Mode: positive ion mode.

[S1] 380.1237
mz: 206.0824, int: 6
mz: 207.0891, int: 4
mz: 235.0839, int: 5 C15H11N2O+
mz: 263.0805, int: 100 C16H11N2O2+
mz: 264.0830, int: 18
mz: 281.0909, int: 21 C16H13N2O3+ loss of C4H5NO2
mz: 282.0941, int: 4
mz: 291.0759, int: 5 C17H11N2O3+ loss of C3H7NO2
mz: 309.0852, int: 13 C17H13N2O4+ loss of C3H5NO
mz: 380.1219, int: 3 precursor
-> C20H18N3O5+; most likely C20H17N3O5 as [M+H]+. No structure assigned. Observed at 5.1 min.
Candidates for C20H17N3O5 [M+H]+, with the chance of each: CC(NC(=O)c1cc2c([nH]c3ccccc32)c(-c2ccc(CO)o2)n1)C(=O)O (in silico) (20%); something else (80%)

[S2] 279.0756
mz: 205.0748, int: 100 C14H9N2+ loss of C2H2O3
mz: 206.0778, int: 13
mz: 233.0698, int: 59 C15H9N2O+ loss of CH2O2
mz: 234.0728, int: 8
mz: 251.0802, int: 19 C15H11N2O2+ loss of CO
mz: 252.0835, int: 3
mz: 279.0750, int: 3 precursor
-> Composition C16H11N2O3+; not identified further. Observed at 5.1 min.

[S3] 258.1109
mz: 131.0000, int: 12
mz: 131.0471, int: 11 C9H7O+
mz: 143.0856, int: 11
mz: 149.0114, int: 18
mz: 153.0681, int: 11 C12H9+
mz: 168.0779, int: 24 C9H12O3+•
mz: 170.0946, int: 100 C12H12N+ loss of C3H4O3
mz: 171.0974, int: 15
mz: 212.1069, int: 22
mz: 216.0994, int: 12 C13H14NO2+ loss of C2H2O
-> C15H16NO3+; most likely C15H15NO3 as [M+H]+. No structure assigned. Observed at 5.2 min.

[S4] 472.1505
mz: 235.0856, int: 4
mz: 263.0805, int: 100 C16H11N2O2+
mz: 264.0821, int: 15
mz: 281.0904, int: 32 C16H13N2O3+
mz: 282.0963, int: 5
mz: 291.0760, int: 11
mz: 309.0858, int: 28 C17H13N2O4+
mz: 310.0903, int: 6
mz: 426.1439, int: 5 C25H20N3O4+ loss of CH2O2
mz: 472.1484, int: 11 precursor
-> C26H22N3O6+; most likely C26H21N3O6 as [M+H]+. No structure assigned. Observed at 5.3 min.
Candidates for C26H21N3O6 [M+H]+, with the chance of each: O=C(NC(Cc1ccc(O)cc1)C(=O)O)c1cc2c([nH]c3ccccc32)c(-c2ccc(CO)o2)n1 (in silico) (21%); something else (79%)

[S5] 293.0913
mz: 192.0785, int: 5 C14H10N+
mz: 205.0743, int: 4 C14H9N2+ loss of C3H4O3
mz: 219.0904, int: 47 C15H11N2+ loss of C2H2O3
mz: 220.0924, int: 8
mz: 232.0615, int: 5
mz: 247.0855, int: 100 C16H11N2O+ loss of CH2O2
mz: 248.0886, int: 14
mz: 265.0960, int: 27 C16H13N2O2+ loss of CO
mz: 266.0995, int: 4
mz: 293.0905, int: 3 precursor
-> C17H13N2O3+; most likely C17H12N2O3 as [M+H]+. No structure assigned. Observed at 5.3 min.
Candidates for C17H12N2O3 [M+H]+, with the chance of each: Cc1ccc(-c2nc(C(=O)O)cc3c2[nH]c2ccccc23)o1 (in silico) (17%); O=C(O)Cc1c2ccccc2n2c1[nH]c(=O)c1ccccc12 (6%); something else (77%)

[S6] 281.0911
mz: 167.0591, int: 33 C11H7N2+
mz: 185.0700, int: 74 C11H9N2O+ loss of C5H4O2
mz: 186.0694, int: 7
mz: 205.0740, int: 10 C14H9N2+ loss of C2H4O3
mz: 213.0627, int: 11 C12H9N2O2+ loss of C4H4O
mz: 221.0693, int: 95 C14H9N2O+ loss of C2H4O2
mz: 222.0775, int: 62 C14H10N2O+•
mz: 233.0729, int: 8
mz: 249.0648, int: 100 C15H9N2O2+ loss of CH4O
mz: 250.0666, int: 15
-> Best ion formula, uncertain: C16H13N2O3+. Observed at 5.6 min.

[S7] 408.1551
mz: 206.0822, int: 5
mz: 263.0804, int: 100 C16H11N2O2+
mz: 264.0836, int: 16
mz: 281.0909, int: 28 C16H13N2O3+
mz: 282.0945, int: 4
mz: 291.0753, int: 8 C17H11N2O3+
mz: 309.0872, int: 22 C20H11N3O+•
mz: 310.0902, int: 4
mz: 362.1501, int: 3
mz: 408.1553, int: 7 precursor
-> C22H22N3O5+; most likely C22H21N3O5 as [M+H]+. No structure assigned. Observed at 5.6 min.
Candidates for C22H21N3O5 [M+H]+, with the chance of each: CC(C)C(NC(=O)c1cc2c([nH]c3ccccc32)c(-c2ccc(CO)o2)n1)C(=O)O (in silico) (23%); something else (77%)

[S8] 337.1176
mz: 206.0837, int: 41 C14H10N2+•
mz: 217.0743, int: 41 C15H9N2+
mz: 219.0907, int: 34 C15H11N2+
mz: 234.0784, int: 55 C15H10N2O+•
mz: 235.0852, int: 29 C15H11N2O+
mz: 262.0725, int: 100 C16H10N2O2+•
mz: 263.0795, int: 59 C16H11N2O2+ loss of C3H6O2
mz: 291.1117, int: 97 C18H15N2O2+ loss of CH2O2
mz: 309.1236, int: 85
mz: 337.1163, int: 26 precursor
-> C19H17N2O4+; most likely C19H16N2O4 as [M+H]+. No structure assigned. Observed at 5.7 min.
Candidates for C19H16N2O4 [M+H]+, with the chance of each: CCOCc1ccc(-c2nc(C(=O)O)cc3c2[nH]c2ccccc23)o1 (in silico) (12%); something else (88%)

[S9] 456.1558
mz: 206.0818, int: 5
mz: 235.0848, int: 3
mz: 263.0805, int: 100 C16H11N2O2+
mz: 264.0840, int: 20
mz: 281.0926, int: 27
mz: 282.0915, int: 5
mz: 291.0730, int: 8 C17H11N2O3+
mz: 309.0851, int: 21 C17H13N2O4+
mz: 310.0886, int: 5
mz: 456.1535, int: 5 precursor
-> C26H22N3O5+; most likely C26H21N3O5 as [M+H]+. No structure assigned. Observed at 5.9 min.
Candidates for C26H21N3O5 [M+H]+, with the chance of each: O=C(NC(Cc1ccccc1)C(=O)O)c1cc2c([nH]c3ccccc32)c(-c2ccc(CO)o2)n1 (in silico) (21%); something else (79%)

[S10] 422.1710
mz: 206.0818, int: 4
mz: 235.0859, int: 3
mz: 263.0804, int: 100 C16H11N2O2+
mz: 264.0839, int: 19
mz: 281.0912, int: 32 C16H13N2O3+
mz: 282.0948, int: 5
mz: 291.0754, int: 9 C17H11N2O3+
mz: 309.0862, int: 23 C17H13N2O4+
mz: 310.0903, int: 4
mz: 422.1717, int: 7 precursor
-> C23H24N3O5+; most likely C23H23N3O5 as [M+H]+. No structure assigned. Observed at 5.9 min.
Candidates for C23H23N3O5 [M+H]+, with the chance of each: CC(C)CC(NC(=O)c1cc2c([nH]c3ccccc32)c(-c2ccc(CO)o2)n1)C(=O)O (in silico) (11%); CCC(C)C(NC(=O)c1cc2c([nH]c3ccccc32)c(-c2ccc(CO)o2)n1)C(=O)O (in silico) (8%); something else (81%)

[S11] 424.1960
mz: 111.0449, int: 4
mz: 149.0211, int: 23 C8H5O3+
mz: 155.0698, int: 13 C8H11O3+
mz: 193.0481, int: 100 C10H9O4+
mz: 194.0496, int: 14
mz: 217.0826, int: 9 C13H13O3+
mz: 261.1127, int: 15 C18H15NO+•
mz: 279.1212, int: 35 C15H19O5+
mz: 407.1682, int: 42 C21H27O8+ loss of NH3
mz: 408.1751, int: 4
-> C21H30NO8+; most likely C21H26O8 as [M+NH4]+. No structure assigned. Observed at 6.7 min.
Candidates for C21H26O8 [M+NH4]+, with the chance of each: CC1(C)COC(=O)CCCCC(=O)OCCOC(=O)c2ccccc2C(=O)OC1 (13%); CC1(C)COC(=O)CCCCC(=O)OCCOC(=O)c2ccc(cc2)C(=O)OC1 (in silico) (12%); something else (75%)

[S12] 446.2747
mz: 101.0599, int: 11 C5H9O2+
mz: 111.0427, int: 27 C6H7O2+
mz: 129.0531, int: 32 C6H9O3+
mz: 197.1178, int: 9
mz: 215.1256, int: 89 C11H19O4+
mz: 216.1279, int: 14
mz: 301.1998, int: 17 C16H29O5+
mz: 429.2466, int: 100 C22H37O8+ loss of NH3
mz: 430.2497, int: 25
mz: 431.2568, int: 9
-> Composition C22H40NO8+; not identified further. Observed at 7.0 min.

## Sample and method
Source given for the study: food metagenome
MS platform: maXis
Study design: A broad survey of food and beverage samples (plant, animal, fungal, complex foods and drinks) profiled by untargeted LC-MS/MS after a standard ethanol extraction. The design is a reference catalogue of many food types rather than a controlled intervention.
Sample: method: C18 reverse phase UHPLC, ESI positive, Bruker maXis impact HD; extract: ethanol-water (9:1); food category: food_source_plant; material: Soy_sauce; setting: liquid
Study: GFOP - Food - Beverage - Data set 1
Keywords: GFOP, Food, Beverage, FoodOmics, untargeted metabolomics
